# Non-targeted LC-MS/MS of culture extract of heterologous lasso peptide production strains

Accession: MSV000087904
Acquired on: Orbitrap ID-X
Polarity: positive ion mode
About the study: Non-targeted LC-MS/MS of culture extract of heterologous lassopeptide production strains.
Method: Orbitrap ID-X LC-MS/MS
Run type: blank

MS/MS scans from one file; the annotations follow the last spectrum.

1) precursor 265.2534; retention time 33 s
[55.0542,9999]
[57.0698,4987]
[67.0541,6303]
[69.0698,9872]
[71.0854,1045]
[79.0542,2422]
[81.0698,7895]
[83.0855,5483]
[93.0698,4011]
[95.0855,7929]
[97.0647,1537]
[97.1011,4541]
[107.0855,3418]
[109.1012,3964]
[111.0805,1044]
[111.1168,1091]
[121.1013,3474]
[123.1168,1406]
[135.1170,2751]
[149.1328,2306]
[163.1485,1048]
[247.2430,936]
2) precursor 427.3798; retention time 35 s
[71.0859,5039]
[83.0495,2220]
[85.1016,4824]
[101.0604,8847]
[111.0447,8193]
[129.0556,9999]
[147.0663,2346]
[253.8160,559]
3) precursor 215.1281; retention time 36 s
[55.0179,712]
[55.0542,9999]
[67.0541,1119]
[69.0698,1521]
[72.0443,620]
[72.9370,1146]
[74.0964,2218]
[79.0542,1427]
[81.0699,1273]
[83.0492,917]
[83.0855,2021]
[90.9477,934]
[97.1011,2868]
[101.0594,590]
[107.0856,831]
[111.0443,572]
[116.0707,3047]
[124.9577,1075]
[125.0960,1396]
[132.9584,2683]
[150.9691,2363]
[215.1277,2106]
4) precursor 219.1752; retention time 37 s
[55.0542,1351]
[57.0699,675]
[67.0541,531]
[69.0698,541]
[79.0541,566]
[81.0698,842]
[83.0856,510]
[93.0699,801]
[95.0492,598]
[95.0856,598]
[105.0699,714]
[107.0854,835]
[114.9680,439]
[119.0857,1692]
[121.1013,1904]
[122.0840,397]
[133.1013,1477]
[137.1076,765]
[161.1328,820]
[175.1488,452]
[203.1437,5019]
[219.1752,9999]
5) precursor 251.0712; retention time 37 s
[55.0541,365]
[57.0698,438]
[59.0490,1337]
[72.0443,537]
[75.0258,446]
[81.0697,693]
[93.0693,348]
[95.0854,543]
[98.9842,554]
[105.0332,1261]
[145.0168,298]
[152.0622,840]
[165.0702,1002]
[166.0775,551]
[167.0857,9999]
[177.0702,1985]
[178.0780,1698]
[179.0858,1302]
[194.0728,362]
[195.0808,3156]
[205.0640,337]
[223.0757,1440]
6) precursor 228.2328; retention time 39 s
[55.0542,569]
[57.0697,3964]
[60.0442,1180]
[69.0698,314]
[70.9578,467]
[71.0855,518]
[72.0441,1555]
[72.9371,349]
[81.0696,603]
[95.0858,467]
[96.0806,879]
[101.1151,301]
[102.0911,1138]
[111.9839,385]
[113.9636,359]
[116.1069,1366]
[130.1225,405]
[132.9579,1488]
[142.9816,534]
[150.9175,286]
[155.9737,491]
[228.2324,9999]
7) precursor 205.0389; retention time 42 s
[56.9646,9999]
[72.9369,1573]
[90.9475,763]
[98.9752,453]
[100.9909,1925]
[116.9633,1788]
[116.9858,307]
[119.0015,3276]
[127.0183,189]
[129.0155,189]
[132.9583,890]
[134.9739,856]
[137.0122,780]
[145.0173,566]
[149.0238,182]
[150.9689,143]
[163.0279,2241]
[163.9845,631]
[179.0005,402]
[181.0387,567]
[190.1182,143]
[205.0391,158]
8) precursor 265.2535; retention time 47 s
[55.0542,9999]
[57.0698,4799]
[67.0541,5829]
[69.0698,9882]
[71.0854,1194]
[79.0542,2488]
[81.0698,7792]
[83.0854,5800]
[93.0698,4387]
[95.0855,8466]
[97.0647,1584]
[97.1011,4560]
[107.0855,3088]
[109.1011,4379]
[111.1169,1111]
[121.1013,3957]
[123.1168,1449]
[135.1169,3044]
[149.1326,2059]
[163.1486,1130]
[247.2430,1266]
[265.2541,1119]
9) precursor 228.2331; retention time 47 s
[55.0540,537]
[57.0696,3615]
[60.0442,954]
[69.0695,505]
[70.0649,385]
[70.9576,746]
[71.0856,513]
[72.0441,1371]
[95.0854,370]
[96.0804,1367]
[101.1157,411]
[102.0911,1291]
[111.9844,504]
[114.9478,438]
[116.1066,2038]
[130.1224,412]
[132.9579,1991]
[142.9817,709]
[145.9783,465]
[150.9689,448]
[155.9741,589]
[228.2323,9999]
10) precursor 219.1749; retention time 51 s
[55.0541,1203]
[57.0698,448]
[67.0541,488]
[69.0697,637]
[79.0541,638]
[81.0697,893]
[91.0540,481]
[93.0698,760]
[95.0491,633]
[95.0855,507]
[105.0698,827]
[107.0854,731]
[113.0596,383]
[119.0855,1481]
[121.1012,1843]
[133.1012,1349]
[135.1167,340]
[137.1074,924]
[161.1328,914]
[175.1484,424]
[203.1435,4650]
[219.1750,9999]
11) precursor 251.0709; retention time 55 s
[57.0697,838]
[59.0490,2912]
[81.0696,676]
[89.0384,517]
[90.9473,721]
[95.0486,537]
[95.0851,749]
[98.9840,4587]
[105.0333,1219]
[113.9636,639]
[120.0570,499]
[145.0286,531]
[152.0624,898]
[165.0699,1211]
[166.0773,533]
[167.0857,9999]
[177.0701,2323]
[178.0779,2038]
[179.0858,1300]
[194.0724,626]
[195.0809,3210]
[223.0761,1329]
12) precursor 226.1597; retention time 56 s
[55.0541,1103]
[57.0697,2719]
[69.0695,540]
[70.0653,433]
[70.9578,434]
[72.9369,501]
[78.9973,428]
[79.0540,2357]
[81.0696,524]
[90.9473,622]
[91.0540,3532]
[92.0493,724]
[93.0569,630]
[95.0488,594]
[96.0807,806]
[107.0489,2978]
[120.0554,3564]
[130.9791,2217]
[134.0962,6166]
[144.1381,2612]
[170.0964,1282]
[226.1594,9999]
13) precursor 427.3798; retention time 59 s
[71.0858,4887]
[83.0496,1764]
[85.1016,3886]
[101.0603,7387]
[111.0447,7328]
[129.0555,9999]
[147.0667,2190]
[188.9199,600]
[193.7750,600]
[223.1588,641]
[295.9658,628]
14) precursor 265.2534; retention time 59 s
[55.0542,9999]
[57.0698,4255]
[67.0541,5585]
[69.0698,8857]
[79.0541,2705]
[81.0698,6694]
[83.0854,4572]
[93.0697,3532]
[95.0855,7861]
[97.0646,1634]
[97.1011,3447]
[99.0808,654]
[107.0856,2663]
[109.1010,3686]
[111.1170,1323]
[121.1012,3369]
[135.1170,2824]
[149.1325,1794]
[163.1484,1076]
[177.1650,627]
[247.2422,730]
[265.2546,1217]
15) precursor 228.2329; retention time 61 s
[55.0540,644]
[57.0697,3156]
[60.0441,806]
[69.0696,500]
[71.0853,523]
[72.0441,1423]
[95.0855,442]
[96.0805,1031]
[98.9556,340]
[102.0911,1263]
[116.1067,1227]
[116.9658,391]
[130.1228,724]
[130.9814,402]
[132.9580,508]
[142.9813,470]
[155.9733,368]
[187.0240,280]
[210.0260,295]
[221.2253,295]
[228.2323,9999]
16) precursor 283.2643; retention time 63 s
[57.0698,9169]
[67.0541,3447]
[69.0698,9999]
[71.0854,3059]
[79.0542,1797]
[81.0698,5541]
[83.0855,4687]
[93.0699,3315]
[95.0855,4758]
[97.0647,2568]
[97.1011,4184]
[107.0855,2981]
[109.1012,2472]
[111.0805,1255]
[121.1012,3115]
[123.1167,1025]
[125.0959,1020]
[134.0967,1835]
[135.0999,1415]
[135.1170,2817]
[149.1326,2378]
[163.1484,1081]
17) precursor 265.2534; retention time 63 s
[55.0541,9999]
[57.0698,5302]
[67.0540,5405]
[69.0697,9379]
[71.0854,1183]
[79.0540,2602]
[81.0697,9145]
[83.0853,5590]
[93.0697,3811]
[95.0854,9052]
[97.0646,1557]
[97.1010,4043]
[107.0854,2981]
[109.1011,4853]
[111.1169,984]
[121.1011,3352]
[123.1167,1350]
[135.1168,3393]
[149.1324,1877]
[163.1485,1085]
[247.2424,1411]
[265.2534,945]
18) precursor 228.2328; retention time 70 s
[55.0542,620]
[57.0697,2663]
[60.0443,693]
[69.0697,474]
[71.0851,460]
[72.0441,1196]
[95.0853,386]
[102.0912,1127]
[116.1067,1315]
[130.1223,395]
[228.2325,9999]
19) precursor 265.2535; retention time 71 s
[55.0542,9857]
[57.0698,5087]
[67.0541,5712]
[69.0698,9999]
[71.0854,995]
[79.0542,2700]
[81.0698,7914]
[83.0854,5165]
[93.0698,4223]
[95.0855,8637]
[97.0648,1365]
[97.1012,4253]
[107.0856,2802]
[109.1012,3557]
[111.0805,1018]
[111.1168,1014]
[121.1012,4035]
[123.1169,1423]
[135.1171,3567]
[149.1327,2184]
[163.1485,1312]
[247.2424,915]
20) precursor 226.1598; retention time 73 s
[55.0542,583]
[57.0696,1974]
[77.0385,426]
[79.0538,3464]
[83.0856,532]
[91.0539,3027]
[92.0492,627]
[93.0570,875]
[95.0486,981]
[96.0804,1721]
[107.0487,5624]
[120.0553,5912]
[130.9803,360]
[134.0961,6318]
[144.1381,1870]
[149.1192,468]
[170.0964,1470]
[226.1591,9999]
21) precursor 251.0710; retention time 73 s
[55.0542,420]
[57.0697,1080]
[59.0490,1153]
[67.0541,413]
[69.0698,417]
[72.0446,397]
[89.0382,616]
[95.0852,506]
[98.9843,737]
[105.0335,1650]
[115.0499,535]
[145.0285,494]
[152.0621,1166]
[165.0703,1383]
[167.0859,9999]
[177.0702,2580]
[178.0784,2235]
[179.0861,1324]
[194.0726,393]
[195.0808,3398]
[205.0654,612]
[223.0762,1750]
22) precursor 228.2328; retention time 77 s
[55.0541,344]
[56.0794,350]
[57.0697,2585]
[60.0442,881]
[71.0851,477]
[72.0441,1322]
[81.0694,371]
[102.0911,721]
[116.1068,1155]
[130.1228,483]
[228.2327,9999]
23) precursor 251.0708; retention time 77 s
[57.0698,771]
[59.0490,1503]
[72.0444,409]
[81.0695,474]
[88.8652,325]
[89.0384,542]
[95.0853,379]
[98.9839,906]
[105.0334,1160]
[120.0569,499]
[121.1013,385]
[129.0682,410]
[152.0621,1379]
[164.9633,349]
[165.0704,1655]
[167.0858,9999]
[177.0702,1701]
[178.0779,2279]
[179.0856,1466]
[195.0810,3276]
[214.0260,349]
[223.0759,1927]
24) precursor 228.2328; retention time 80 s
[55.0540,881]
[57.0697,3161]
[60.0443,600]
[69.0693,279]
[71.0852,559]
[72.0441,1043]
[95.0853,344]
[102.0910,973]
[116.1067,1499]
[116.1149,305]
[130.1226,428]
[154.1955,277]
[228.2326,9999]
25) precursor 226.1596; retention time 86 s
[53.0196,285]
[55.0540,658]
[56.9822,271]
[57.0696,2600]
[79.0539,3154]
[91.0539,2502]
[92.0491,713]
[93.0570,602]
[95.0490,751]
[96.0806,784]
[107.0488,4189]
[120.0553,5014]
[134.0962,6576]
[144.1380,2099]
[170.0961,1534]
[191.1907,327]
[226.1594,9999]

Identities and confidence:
1 (265.2534): [M+H-H2O]+ of FA 18:1, C18H34O2; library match, given at the level the spectrum supports.
Annotated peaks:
55.0542: C4H7+
57.0698: C4H9+
67.0541: C5H7+ loss of C13H26O
69.0698: C5H9+ loss of C13H24O
71.0854: C5H11+ loss of C13H22O
79.0542: C6H7+ loss of C12H26O
81.0698: C6H9+ loss of C12H24O
83.0855: C6H11+ loss of C12H22O
93.0698: C7H9+ loss of C11H24O
95.0855: C7H11+ loss of C11H22O
97.0647: C6H9O+ loss of C12H24
97.1011: C7H13+ loss of C11H20O
107.0855: C8H11+ loss of C10H22O
109.1012: C8H13+ loss of C10H20O
111.0805: C7H11O+ loss of C11H22
111.1168: C8H15+ loss of C10H18O
121.1013: C9H13+ loss of C9H20O
123.1168: C9H15+ loss of C9H18O
135.1170: C10H15+ loss of C8H18O
149.1328: C11H17+ loss of C7H16O
163.1485: C12H19+ loss of C6H14O
247.2430: C18H31+ loss of H2O
2 (427.3798): Likely formula C26H50O4 ([M+H]+, ion C26H51O4+).
Structure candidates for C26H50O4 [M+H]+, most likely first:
bis(8-methylnonyl) hexanedioate, CC(C)CCCCCCCOC(=O)CCCCC(=O)OCCCCCCCC(C)C, p=0.18
none of these, p=0.82
Annotated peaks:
71.0859: C5H11+
83.0495: C5H7O+
85.1016: C6H13+
101.0604: C5H9O2+
111.0447: C6H7O2+
129.0556: C6H9O3+
3 (215.1281): The ion is C11H19O4+.
Annotated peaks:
55.0179: C3H3O+ loss of C8H16O3
55.0542: C4H7+ loss of C7H12O4
67.0541: C5H7+ loss of C6H12O4
69.0698: C5H9+ loss of C6H10O4
79.0542: C6H7+ loss of C5H12O4
81.0699: C6H9+ loss of C5H10O4
83.0492: C5H7O+ loss of C6H12O3
83.0855: C6H11+ loss of C5H8O4
97.1011: C7H13+ loss of C4H6O4
101.0594: C5H9O2+ loss of C6H10O2
107.0856: C8H11+ loss of C3H8O4
111.0443: C6H7O2+ loss of C5H12O2
125.0960: C8H13O+ loss of C3H6O3
215.1277: precursor
4 (219.1752): The ion is C15H23O+.
Annotated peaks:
55.0542: C4H7+ loss of C11H16O
57.0699: C4H9+ loss of C11H14O
67.0541: C5H7+ loss of C10H16O
69.0698: C5H9+ loss of C10H14O
79.0541: C6H7+ loss of C9H16O
81.0698: C6H9+ loss of C9H14O
83.0856: C6H11+ loss of C9H12O
93.0699: C7H9+ loss of C8H14O
95.0492: C6H7O+ loss of C9H16
95.0856: C7H11+ loss of C8H12O
105.0699: C8H9+ loss of C7H14O
107.0854: C8H11+ loss of C7H12O
119.0857: C9H11+ loss of C6H12O
121.1013: C9H13+ loss of C6H10O
161.1328: C12H17+ loss of C3H6O
175.1488: C13H19+ loss of C2H4O
203.1437: C14H19O+ loss of CH4
219.1752: precursor
5 (251.0712): Likely formula C16H10O3 ([M+H]+, ion C16H11O3+).
Structure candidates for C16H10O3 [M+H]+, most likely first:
2,3-Diphenylmaleic anhydride, O=C1OC(=O)C(c2ccccc2)=C1c1ccccc1, p=0.20
none of these, p=0.80
Annotated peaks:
105.0332: C7H5O+ loss of C9H6O2
165.0702: C13H9+ loss of C3H2O3
167.0857: C13H11+ loss of C3O3
177.0702: C14H9+ loss of C2H2O3
178.0780: C14H10+•
179.0858: C14H11+ loss of C2O3
195.0808: C14H11O+ loss of C2O2
223.0757: C15H11O2+ loss of CO
6 (228.2328): Likely formula C14H29NO ([M+H]+, ion C14H30NO+). Likely class: Fatty Acyls.
Structure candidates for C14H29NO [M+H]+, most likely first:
NN-Dimethyllauramide, CCCCCCCCCCCC(=O)N(C)C, p=0.43
Tetradecanamide, CCCCCCCCCCCCCC(N)=O, p=0.13
none of these, p=0.44
Annotated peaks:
55.0542: C4H7+ loss of C10H23NO
57.0697: C4H9+ loss of C10H21NO
60.0442: C2H6NO+ loss of C12H24
69.0698: C5H9+ loss of C9H21NO
71.0855: C5H11+ loss of C9H19NO
72.0441: C3H6NO+ loss of C11H24
81.0696: C6H9+ loss of C8H21NO
95.0858: C7H11+ loss of C7H19NO
96.0806: C6H10N+ loss of C8H20O
102.0911: C5H12NO+ loss of C9H18
116.1069: C6H14NO+ loss of C8H16
130.1225: C7H16NO+ loss of C7H14
228.2324: precursor
7 (205.0389): No confident match or formula.
8 (265.2535): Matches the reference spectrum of FA 18:1: C18H34O2, ion [M+H-H2O]+.
Annotated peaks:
55.0542: C4H7+
57.0698: C4H9+
67.0541: C5H7+ loss of C13H26O
69.0698: C5H9+ loss of C13H24O
71.0854: C5H11+ loss of C13H22O
79.0542: C6H7+ loss of C12H26O
81.0698: C6H9+ loss of C12H24O
83.0854: C6H11+ loss of C12H22O
93.0698: C7H9+ loss of C11H24O
95.0855: C7H11+ loss of C11H22O
97.0647: C6H9O+ loss of C12H24
97.1011: C7H13+ loss of C11H20O
107.0855: C8H11+ loss of C10H22O
109.1011: C8H13+ loss of C10H20O
111.1169: C8H15+ loss of C10H18O
121.1013: C9H13+ loss of C9H20O
123.1168: C9H15+ loss of C9H18O
135.1169: C10H15+ loss of C8H18O
149.1326: C11H17+ loss of C7H16O
163.1486: C12H19+ loss of C6H14O
247.2430: C18H31+ loss of H2O
265.2541: precursor
9 (228.2331): Likely formula C14H29NO ([M+H]+, ion C14H30NO+). Likely class: Fatty Acyls.
Structure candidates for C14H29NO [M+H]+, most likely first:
NN-Dimethyllauramide, CCCCCCCCCCCC(=O)N(C)C, p=0.43
Tetradecanamide, CCCCCCCCCCCCCC(N)=O, p=0.13
none of these, p=0.44
Annotated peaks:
55.0540: C4H7+ loss of C10H23NO
57.0696: C4H9+ loss of C10H21NO
60.0442: C2H6NO+ loss of C12H24
69.0695: C5H9+ loss of C9H21NO
70.0649: C4H8N+ loss of C10H22O
71.0856: C5H11+ loss of C9H19NO
72.0441: C3H6NO+ loss of C11H24
95.0854: C7H11+ loss of C7H19NO
96.0804: C6H10N+ loss of C8H20O
102.0911: C5H12NO+ loss of C9H18
116.1066: C6H14NO+ loss of C8H16
130.1224: C7H16NO+ loss of C7H14
228.2323: precursor
10 (219.1749): The ion is C15H23O+.
Annotated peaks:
55.0541: C4H7+ loss of C11H16O
57.0698: C4H9+ loss of C11H14O
67.0541: C5H7+ loss of C10H16O
69.0697: C5H9+ loss of C10H14O
79.0541: C6H7+ loss of C9H16O
81.0697: C6H9+ loss of C9H14O
91.0540: C7H7+ loss of C8H16O
93.0698: C7H9+ loss of C8H14O
95.0491: C6H7O+ loss of C9H16
95.0855: C7H11+ loss of C8H12O
105.0698: C8H9+ loss of C7H14O
107.0854: C8H11+ loss of C7H12O
119.0855: C9H11+ loss of C6H12O
121.1012: C9H13+ loss of C6H10O
135.1167: C10H15+ loss of C5H8O
161.1328: C12H17+ loss of C3H6O
175.1484: C13H19+ loss of C2H4O
203.1435: C14H19O+ loss of CH4
219.1750: precursor
11 (251.0709): Likely formula C16H10O3 ([M+H]+, ion C16H11O3+).
Structure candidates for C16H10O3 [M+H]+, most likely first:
2,3-Diphenylmaleic anhydride, O=C1OC(=O)C(c2ccccc2)=C1c1ccccc1, p=0.20
none of these, p=0.80
Annotated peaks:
89.0384: C7H5+ loss of C9H6O3
105.0333: C7H5O+ loss of C9H6O2
145.0286: C9H5O2+ loss of C7H6O
165.0699: C13H9+ loss of C3H2O3
167.0857: C13H11+ loss of C3O3
177.0701: C14H9+ loss of C2H2O3
178.0779: C14H10+•
179.0858: C14H11+ loss of C2O3
195.0809: C14H11O+ loss of C2O2
223.0761: C15H11O2+ loss of CO
12 (226.1597): The ion is C16H20N+. Likely class: Benzene and substituted derivatives.
Annotated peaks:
55.0541: C4H7+ loss of C12H13N
57.0697: C4H9+ loss of C12H11N
69.0695: C5H9+ loss of C11H11N
70.0653: C4H8N+ loss of C12H12
79.0540: C6H7+ loss of C10H13N
81.0696: C6H9+ loss of C10H11N
91.0540: C7H7+ loss of C9H13N
92.0493: C6H6N+ loss of C10H14
96.0807: C6H10N+ loss of C10H10
134.0962: C9H12N+ loss of C7H8
170.0964: C12H12N+ loss of C4H8
226.1594: precursor
13 (427.3798): Likely formula C26H50O4 ([M+H]+, ion C26H51O4+).
Structure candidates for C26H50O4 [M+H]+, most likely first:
bis(8-methylnonyl) hexanedioate, CC(C)CCCCCCCOC(=O)CCCCC(=O)OCCCCCCCC(C)C, p=0.18
none of these, p=0.82
Annotated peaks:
71.0858: C5H11+
83.0496: C5H7O+
85.1016: C6H13+
101.0603: C5H9O2+
111.0447: C6H7O2+
129.0555: C6H9O3+
14 (265.2534): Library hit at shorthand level: FA 18:1 | C18H34O2 | [M+H-H2O]+.
Annotated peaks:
55.0542: C4H7+
57.0698: C4H9+
67.0541: C5H7+ loss of C13H26O
69.0698: C5H9+ loss of C13H24O
79.0541: C6H7+ loss of C12H26O
81.0698: C6H9+ loss of C12H24O
83.0854: C6H11+ loss of C12H22O
93.0697: C7H9+ loss of C11H24O
95.0855: C7H11+ loss of C11H22O
97.0646: C6H9O+ loss of C12H24
97.1011: C7H13+ loss of C11H20O
99.0808: C6H11O+ loss of C12H22
107.0856: C8H11+ loss of C10H22O
109.1010: C8H13+ loss of C10H20O
111.1170: C8H15+ loss of C10H18O
121.1012: C9H13+ loss of C9H20O
135.1170: C10H15+ loss of C8H18O
149.1325: C11H17+ loss of C7H16O
163.1484: C12H19+ loss of C6H14O
247.2422: C18H31+ loss of H2O
265.2546: precursor
15 (228.2329): Likely formula C14H29NO ([M+H]+, ion C14H30NO+).
Structure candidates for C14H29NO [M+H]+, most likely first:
NN-Dimethyllauramide, CCCCCCCCCCCC(=O)N(C)C, p=0.43
Tetradecanamide, CCCCCCCCCCCCCC(N)=O, p=0.13
none of these, p=0.44
Annotated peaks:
55.0540: C4H7+ loss of C10H23NO
57.0697: C4H9+ loss of C10H21NO
60.0441: C2H6NO+ loss of C12H24
69.0696: C5H9+ loss of C9H21NO
71.0853: C5H11+ loss of C9H19NO
72.0441: C3H6NO+ loss of C11H24
95.0855: C7H11+ loss of C7H19NO
96.0805: C6H10N+ loss of C8H20O
102.0911: C5H12NO+ loss of C9H18
116.1067: C6H14NO+ loss of C8H16
130.1228: C7H16NO+ loss of C7H14
228.2323: precursor
16 (283.2643): The ion is C18H35O2+. Likely class: Fatty Acyls.
Annotated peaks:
57.0698: C4H9+
67.0541: C5H7+
69.0698: C5H9+
71.0854: C5H11+
79.0542: C6H7+
81.0698: C6H9+
83.0855: C6H11+
93.0699: C7H9+ loss of C11H26O2
95.0855: C7H11+ loss of C11H24O2
97.0647: C6H9O+ loss of C12H26O
97.1011: C7H13+ loss of C11H22O2
107.0855: C8H11+ loss of C10H24O2
109.1012: C8H13+ loss of C10H22O2
111.0805: C7H11O+ loss of C11H24O
121.1012: C9H13+ loss of C9H22O2
123.1167: C9H15+ loss of C9H20O2
125.0959: C8H13O+ loss of C10H22O
135.1170: C10H15+ loss of C8H20O2
149.1326: C11H17+ loss of C7H18O2
17 (265.2534): C18H34O2, seen as [M+H-H2O]+: FA 18:1.
Annotated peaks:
55.0541: C4H7+
57.0698: C4H9+
67.0540: C5H7+ loss of C13H26O
69.0697: C5H9+ loss of C13H24O
71.0854: C5H11+ loss of C13H22O
79.0540: C6H7+ loss of C12H26O
81.0697: C6H9+ loss of C12H24O
83.0853: C6H11+ loss of C12H22O
93.0697: C7H9+ loss of C11H24O
95.0854: C7H11+ loss of C11H22O
97.0646: C6H9O+ loss of C12H24
97.1010: C7H13+ loss of C11H20O
107.0854: C8H11+ loss of C10H22O
109.1011: C8H13+ loss of C10H20O
111.1169: C8H15+ loss of C10H18O
121.1011: C9H13+ loss of C9H20O
123.1167: C9H15+ loss of C9H18O
135.1168: C10H15+ loss of C8H18O
149.1324: C11H17+ loss of C7H16O
163.1485: C12H19+ loss of C6H14O
247.2424: C18H31+ loss of H2O
265.2534: precursor
18 (228.2328): Likely formula C14H29NO ([M+H]+, ion C14H30NO+).
Structure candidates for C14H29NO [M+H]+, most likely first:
NN-Dimethyllauramide, CCCCCCCCCCCC(=O)N(C)C, p=0.43
Tetradecanamide, CCCCCCCCCCCCCC(N)=O, p=0.13
none of these, p=0.44
Annotated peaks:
55.0542: C4H7+ loss of C10H23NO
57.0697: C4H9+ loss of C10H21NO
60.0443: C2H6NO+ loss of C12H24
69.0697: C5H9+ loss of C9H21NO
71.0851: C5H11+ loss of C9H19NO
72.0441: C3H6NO+ loss of C11H24
95.0853: C7H11+ loss of C7H19NO
102.0912: C5H12NO+ loss of C9H18
116.1067: C6H14NO+ loss of C8H16
130.1223: C7H16NO+ loss of C7H14
228.2325: precursor
19 (265.2535): Lipid FA 18:1 (C18H34O2, [M+H-H2O]+), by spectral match.
Annotated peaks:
55.0542: C4H7+
57.0698: C4H9+
67.0541: C5H7+ loss of C13H26O
69.0698: C5H9+ loss of C13H24O
71.0854: C5H11+ loss of C13H22O
79.0542: C6H7+ loss of C12H26O
81.0698: C6H9+ loss of C12H24O
83.0854: C6H11+ loss of C12H22O
93.0698: C7H9+ loss of C11H24O
95.0855: C7H11+ loss of C11H22O
97.0648: C6H9O+ loss of C12H24
97.1012: C7H13+ loss of C11H20O
107.0856: C8H11+ loss of C10H22O
109.1012: C8H13+ loss of C10H20O
111.0805: C7H11O+ loss of C11H22
111.1168: C8H15+ loss of C10H18O
121.1012: C9H13+ loss of C9H20O
123.1169: C9H15+ loss of C9H18O
135.1171: C10H15+ loss of C8H18O
149.1327: C11H17+ loss of C7H16O
163.1485: C12H19+ loss of C6H14O
247.2424: C18H31+ loss of H2O
20 (226.1598): The ion is C16H20N+.
Annotated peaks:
55.0542: C4H7+ loss of C12H13N
57.0696: C4H9+ loss of C12H11N
77.0385: C6H5+ loss of C10H15N
79.0538: C6H7+ loss of C10H13N
83.0856: C6H11+ loss of C10H9N
91.0539: C7H7+ loss of C9H13N
92.0492: C6H6N+ loss of C10H14
96.0804: C6H10N+ loss of C10H10
134.0961: C9H12N+ loss of C7H8
170.0964: C12H12N+ loss of C4H8
226.1591: precursor
21 (251.0710): The ion is C16H11O3+.
Annotated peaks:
89.0382: C7H5+ loss of C9H6O3
105.0335: C7H5O+ loss of C9H6O2
145.0285: C9H5O2+ loss of C7H6O
152.0621: C12H8+•
165.0703: C13H9+ loss of C3H2O3
167.0859: C13H11+ loss of C3O3
177.0702: C14H9+ loss of C2H2O3
178.0784: C14H10+•
179.0861: C14H11+ loss of C2O3
195.0808: C14H11O+ loss of C2O2
205.0654: C15H9O+ loss of CH2O2
223.0762: C15H11O2+ loss of CO
22 (228.2328): Likely formula C14H29NO ([M+H]+, ion C14H30NO+).
Structure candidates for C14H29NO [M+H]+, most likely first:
NN-Dimethyllauramide, CCCCCCCCCCCC(=O)N(C)C, p=0.43
Tetradecanamide, CCCCCCCCCCCCCC(N)=O, p=0.13
none of these, p=0.44
Annotated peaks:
55.0541: C4H7+ loss of C10H23NO
57.0697: C4H9+ loss of C10H21NO
60.0442: C2H6NO+ loss of C12H24
71.0851: C5H11+ loss of C9H19NO
72.0441: C3H6NO+ loss of C11H24
81.0694: C6H9+ loss of C8H21NO
102.0911: C5H12NO+ loss of C9H18
116.1068: C6H14NO+ loss of C8H16
130.1228: C7H16NO+ loss of C7H14
228.2327: precursor
23 (251.0708): The ion is C16H11O3+.
Annotated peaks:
89.0384: C7H5+ loss of C9H6O3
105.0334: C7H5O+ loss of C9H6O2
152.0621: C12H8+•
165.0704: C13H9+ loss of C3H2O3
167.0858: C13H11+ loss of C3O3
177.0702: C14H9+ loss of C2H2O3
178.0779: C14H10+•
179.0856: C14H11+ loss of C2O3
195.0810: C14H11O+ loss of C2O2
223.0759: C15H11O2+ loss of CO
24 (228.2328): Likely formula C14H29NO ([M+H]+, ion C14H30NO+). Likely class: Fatty Acyls.
Structure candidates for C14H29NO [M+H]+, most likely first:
NN-Dimethyllauramide, CCCCCCCCCCCC(=O)N(C)C, p=0.43
Tetradecanamide, CCCCCCCCCCCCCC(N)=O, p=0.13
none of these, p=0.44
Annotated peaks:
55.0540: C4H7+ loss of C10H23NO
57.0697: C4H9+ loss of C10H21NO
60.0443: C2H6NO+ loss of C12H24
69.0693: C5H9+ loss of C9H21NO
71.0852: C5H11+ loss of C9H19NO
72.0441: C3H6NO+ loss of C11H24
95.0853: C7H11+ loss of C7H19NO
102.0910: C5H12NO+ loss of C9H18
116.1067: C6H14NO+ loss of C8H16
130.1226: C7H16NO+ loss of C7H14
228.2326: precursor
25 (226.1596): The ion is C16H20N+.
Annotated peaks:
55.0540: C4H7+ loss of C12H13N
57.0696: C4H9+ loss of C12H11N
79.0539: C6H7+ loss of C10H13N
91.0539: C7H7+ loss of C9H13N
92.0491: C6H6N+ loss of C10H14
96.0806: C6H10N+ loss of C10H10
134.0962: C9H12N+ loss of C7H8
170.0961: C12H12N+ loss of C4H8
226.1594: precursor
